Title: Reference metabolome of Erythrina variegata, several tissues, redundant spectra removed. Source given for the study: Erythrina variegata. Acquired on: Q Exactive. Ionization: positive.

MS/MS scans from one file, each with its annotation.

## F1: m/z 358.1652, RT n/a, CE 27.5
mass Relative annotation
223.076 0.05 C15H11O2+ (loss of C5H13NO3)
235.076 0.05
237.091 0.05 C16H13O2+ (loss of C4H11NO3)
238.099 0.06 C16H14O2+•
250.099 0.07 C17H14O2+•
255.102 0.12 C16H15O3+ (loss of C4H9NO2)
267.102 0.09 C17H15O3+ (loss of C3H9NO2)
269.118 0.13 C17H17O3+ (loss of C3H7NO2)
270.125 0.09 C17H18O3+•
271.097 0.05 C16H15O4+ (loss of C4H9NO)
281.117 0.19 C18H17O3+ (loss of C2H7NO2)
282.125 0.12 C18H18O3+•
284.104 0.06 C17H16O4+•
286.121 0.06 C17H18O4+•
298.119 0.08 C18H18O4+•
313.143 0.05 C19H21O4+ (loss of CH3NO)
330.170 0.27 C19H24NO4+ (loss of CO)
358.165 1.00 precursor
What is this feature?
Ion formula C20H24NO5+; adduct and structure open.

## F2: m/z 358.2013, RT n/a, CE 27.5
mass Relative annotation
58.066 0.06 C3H8N+
86.097 0.02 C5H12N+
224.083 0.02 C15H12O2+•
238.098 0.02 C16H14O2+•
252.115 0.02 C17H16O2+•
253.123 0.03 C17H17O2+ (loss of C4H11NO2)
255.102 0.03 C16H15O3+ (loss of C5H13NO)
265.122 0.03 C18H17O2+ (loss of C3H11NO2)
268.109 0.02 C17H16O3+•
269.117 0.02 C17H17O3+ (loss of C4H11NO)
270.125 0.02 C17H18O3+•
281.117 0.09 C18H17O3+ (loss of C3H11NO)
283.100 0.02
283.130 0.02
296.141 0.10 C19H20O3+•
298.120 0.04 C18H18O4+•
312.134 0.03
358.201 1.00 precursor
Which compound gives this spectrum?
Ion formula C21H28NO4+; adduct and structure open.

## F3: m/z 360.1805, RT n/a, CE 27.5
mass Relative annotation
58.066 0.06
145.065 0.07 C10H9O+
147.068 0.11 C9H9NO+•
151.075 0.11 C9H11O2+
165.091 0.03 C10H13O2+ (loss of C10H13NO3)
173.060 0.04
175.063 0.09
193.073 0.08
205.086 0.03 C12H13O3+ (loss of C8H13NO2)
208.097 1.00 C11H14NO3+ (loss of C9H12O2)
343.151 0.02
360.179 0.16 precursor
Annotation?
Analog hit: Tetrahydropapaverine | COc1ccc(CC2NCCc3cc(OC)c(OC)cc32)cc1OC | [M+H]+ | delta +15.9949 | +O. So [M+H]+ of C20H25NO5. The formula is firmer than the structure.

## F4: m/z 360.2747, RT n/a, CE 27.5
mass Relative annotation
55.055 0.28 C4H7+
67.055 0.45 C5H7+
69.071 0.29 C5H9+
71.050 0.67 C4H7O+
79.055 0.40 C6H7+
81.071 0.43 C6H9+
93.071 0.41 C7H9+
95.086 0.27 C7H11+
107.086 0.36 C8H11+
109.102 0.29 C8H13+
121.101 0.31 C9H13+
153.128 0.28 C10H17O+
173.118 0.37 C9H17O3+ (loss of C10H21NO2)
227.164 0.35 C13H23O3+ (loss of C6H15NO2)
272.201 1.00 C18H26NO+ (loss of CH12O4)
275.201 0.52 C18H27O2+ (loss of CH11NO3)
290.211 0.25 C18H28NO2+ (loss of CH10O3)
340.154 0.25
Which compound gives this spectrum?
Ion formula C19H38NO5+; adduct and structure open.

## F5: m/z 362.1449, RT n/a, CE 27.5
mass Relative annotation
57.034 0.04
58.066 0.40
61.029 0.06 C2H5O2+
69.034 0.09 C4H5O+
70.066 0.03
81.034 0.05 C5H5O+
85.029 0.47 C4H5O2+
91.040 0.03
97.029 0.13 C5H5O2+
99.045 0.03
109.029 0.04 C6H5O2+
127.039 0.12 C6H7O3+
137.060 1.00 C8H9O2+
145.050 0.20 C6H9O4+
180.087 0.04
183.066 0.37 C9H11O4+ (loss of C6H13NO5)
222.113 0.06 C12H16NO3+ (loss of C3H8O6)
344.150 0.08
Which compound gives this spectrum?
Ion formula C15H24NO9+; adduct and structure open.

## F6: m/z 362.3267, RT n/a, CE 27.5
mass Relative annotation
57.034 0.05 C3H5O+
57.071 1.00 C4H9+
59.050 0.19 C3H7O+
69.071 0.04
71.086 0.63 C5H11+
72.082 0.04
75.045 0.05 C3H7O2+
85.102 0.56 C6H13+
97.065 0.05 C6H9O+
99.118 0.13 C7H15+
113.133 0.03
115.076 0.33 C6H11O2+
117.091 0.03
133.086 0.02
155.180 0.08 C11H23+
213.222 0.08 C14H29O+ (loss of C6H15NO3)
271.264 0.04 C17H35O2+ (loss of C3H9NO2)
345.300 0.03
Which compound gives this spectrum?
C20H44NO4+; most likely C20H40O4 as [M+NH4]+. No structure assigned.

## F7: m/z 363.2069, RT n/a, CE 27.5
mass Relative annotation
118.065 0.26 C8H8N+
132.081 0.03
143.073 0.02
144.081 0.11 C10H10N+
146.060 0.46 C9H8NO+
170.060 0.03
176.144 1.00 C12H18N+ (loss of C11H9NO2)
188.071 0.28 C11H10NO2+ (loss of C12H17N)
363.207 0.29 precursor
Best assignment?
Ion formula probably C23H27N2O2+.

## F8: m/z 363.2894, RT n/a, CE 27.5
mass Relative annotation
55.055 0.04 C4H7+
67.055 0.05 C5H7+
69.071 0.10 C5H9+
79.055 0.04 C6H7+
81.071 0.10 C6H9+
93.071 0.05 C7H9+
95.086 0.08 C7H11+
107.086 0.05 C8H11+
109.065 0.07 C7H9O+
119.086 0.04 C9H11+
121.102 0.04 C9H13+
123.081 0.50 C8H11O+
133.101 0.04 C10H13+
135.081 0.04 C9H11O+
179.143 0.19 C12H19O+ (loss of C11H20O2)
307.227 0.06 C19H31O3+ (loss of C4H8)
331.263 0.04 C22H35O2+ (loss of CH4O)
363.289 1.00 precursor
What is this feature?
C23H39O3+; most likely C23H38O3 as [M+H]+. No structure assigned.
Candidates for C23H38O3 [M+H]+, with the chance of each: methyl 11-(3,4-dimethyl-5-pentylfuran-2-yl)undec-10-enoate, CCCCCc1oc(C=CCCCCCCCCC(=O)OC)c(C)c1C 0.29 | not listed 0.71
